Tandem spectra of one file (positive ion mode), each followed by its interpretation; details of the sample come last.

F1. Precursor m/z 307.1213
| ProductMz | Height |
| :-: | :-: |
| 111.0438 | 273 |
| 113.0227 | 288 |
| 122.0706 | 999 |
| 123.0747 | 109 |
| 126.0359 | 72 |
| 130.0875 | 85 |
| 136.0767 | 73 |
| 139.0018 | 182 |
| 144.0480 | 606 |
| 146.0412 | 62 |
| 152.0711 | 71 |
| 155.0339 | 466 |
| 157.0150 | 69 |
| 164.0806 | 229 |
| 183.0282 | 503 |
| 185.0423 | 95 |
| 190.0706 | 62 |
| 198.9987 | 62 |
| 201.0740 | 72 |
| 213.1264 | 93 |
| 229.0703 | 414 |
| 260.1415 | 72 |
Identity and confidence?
Likely formula C14H19N4O2S ([M]+, ion C14H19N4O2S+). It comes off at 40 s.
Chance of each structure for C14H19N4O2S [M]+: 30% CC(=O)OCCc1sc[n+](Cc2cnc(C)nc2N)c1C; 13% CC(=O)Nc1nc(C)ncc1C[n+]1csc(CCO)c1C (in silico); 4% CC(=O)Nc1ccc(C[n+]2csc(CCO)c2C)c(N)n1; 53% other
Peak assignments: 111.0438 C6H7O2+; 122.0706 C6H8N3+; 126.0359 C6H8NS+; 144.0480 C6H10NOS+; 164.0806 C8H10N3O+; 229.0703 C11H9N4O2+

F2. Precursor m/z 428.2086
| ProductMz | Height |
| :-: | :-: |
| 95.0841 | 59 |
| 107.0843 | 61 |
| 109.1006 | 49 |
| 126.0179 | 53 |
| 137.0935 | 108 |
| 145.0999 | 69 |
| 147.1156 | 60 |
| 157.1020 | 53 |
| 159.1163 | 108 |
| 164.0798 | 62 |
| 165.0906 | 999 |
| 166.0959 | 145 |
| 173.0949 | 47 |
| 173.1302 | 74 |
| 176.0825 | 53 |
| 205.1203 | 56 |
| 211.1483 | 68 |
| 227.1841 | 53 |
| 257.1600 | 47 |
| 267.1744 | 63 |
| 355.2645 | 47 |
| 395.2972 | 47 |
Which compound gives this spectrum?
Ion formula C21H34NO6S+; adduct and structure open. It comes off at 139 s.
Peak assignments: 95.0841 C7H11+; 107.0843 C8H11+; 109.1006 C8H13+; 126.0179 C5H4NO3+; 145.0999 C11H13+; 147.1156 C11H15+; 159.1163 C12H15+; 165.0906 C10H13O2+; 173.0949 C12H13O+; 205.1203 C13H17O2+

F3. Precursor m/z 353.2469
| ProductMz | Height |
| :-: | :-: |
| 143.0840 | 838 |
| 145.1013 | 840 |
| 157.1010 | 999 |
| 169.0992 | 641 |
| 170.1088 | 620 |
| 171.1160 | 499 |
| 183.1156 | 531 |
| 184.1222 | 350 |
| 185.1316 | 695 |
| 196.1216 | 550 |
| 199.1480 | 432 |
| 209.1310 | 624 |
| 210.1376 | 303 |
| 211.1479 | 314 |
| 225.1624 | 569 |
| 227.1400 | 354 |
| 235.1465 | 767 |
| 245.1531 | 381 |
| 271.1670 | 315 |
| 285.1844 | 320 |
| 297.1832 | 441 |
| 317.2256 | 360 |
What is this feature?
Ion formula C24H33O2+; adduct and structure open. Likely class: Steroids and steroid derivatives. It comes off at 150 s.
Peak assignments: 143.0840 C11H11+; 145.1013 C11H13+; 157.1010 C12H13+; 170.1088 C13H14+•; 171.1160 C13H15+; 183.1156 C14H15+; 185.1316 C14H17+; 199.1480 C15H19+; 209.1310 C16H17+; 211.1479 C16H19+; 225.1624 C17H21+; 235.1465 C18H19+; 245.1531 C16H21O2+; 271.1670 C18H23O2+; 285.1844 C19H25O2+; 297.1832 C20H25O2+; 317.2256 C24H29+

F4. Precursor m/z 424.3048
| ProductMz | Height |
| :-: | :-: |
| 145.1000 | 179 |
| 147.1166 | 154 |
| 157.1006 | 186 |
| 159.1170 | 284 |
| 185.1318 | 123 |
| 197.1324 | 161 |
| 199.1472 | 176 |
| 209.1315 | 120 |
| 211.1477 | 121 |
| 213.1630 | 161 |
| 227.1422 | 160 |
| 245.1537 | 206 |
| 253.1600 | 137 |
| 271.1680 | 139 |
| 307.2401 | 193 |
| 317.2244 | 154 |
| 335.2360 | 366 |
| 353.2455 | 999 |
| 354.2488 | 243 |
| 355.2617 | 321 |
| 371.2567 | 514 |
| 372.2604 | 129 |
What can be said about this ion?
Likely formula C24H38O5 ([M+NH4]+, ion C24H42NO5+). Likely class: Steroids and steroid derivatives. It comes off at 151 s.
Chance of each structure for C24H38O5 [M+NH4]+: 28% 3-alpha-7-beta-12-keto, CC(CCC(=O)O)C1CCC2C3C(O)CC4CC(O)CCC4(C)C3CC(=O)C12C; 13% 7-Ketodeoxycholic acid, CC(CCC(=O)O)C1CCC2C3C(=O)CC4CC(O)CCC4(C)C3CC(O)C12C; 5% 3beta,7alpha,12alpha-Trihydroxychol-5-en-24-oic Acid, CC(CCC(=O)O)C1CCC2C3C(O)C=C4CC(O)CCC4(C)C3CC(O)C12C; 4% CC(CCC(=O)O)C1CCC2C3C(=O)CC4CCCC(O)C4(C)C3CC(O)C12C; 50% other
Peak assignments: 145.1000 C11H13+; 147.1166 C11H15+; 157.1006 C12H13+; 185.1318 C14H17+; 197.1324 C15H17+; 199.1472 C15H19+; 209.1315 C16H17+; 211.1477 C16H19+; 213.1630 C16H21+; 227.1422 C16H19O+; 307.2401 C23H31+; 335.2360 C24H31O+; 353.2455 C24H33O2+; 371.2567 C24H35O3+

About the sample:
Species: Mus musculus
Acquired on: impact
Run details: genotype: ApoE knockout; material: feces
Project: ApoE-Knockout Mice Hypoxia Antibiotics
Tags: Fecal, Mouse, Hypoxia
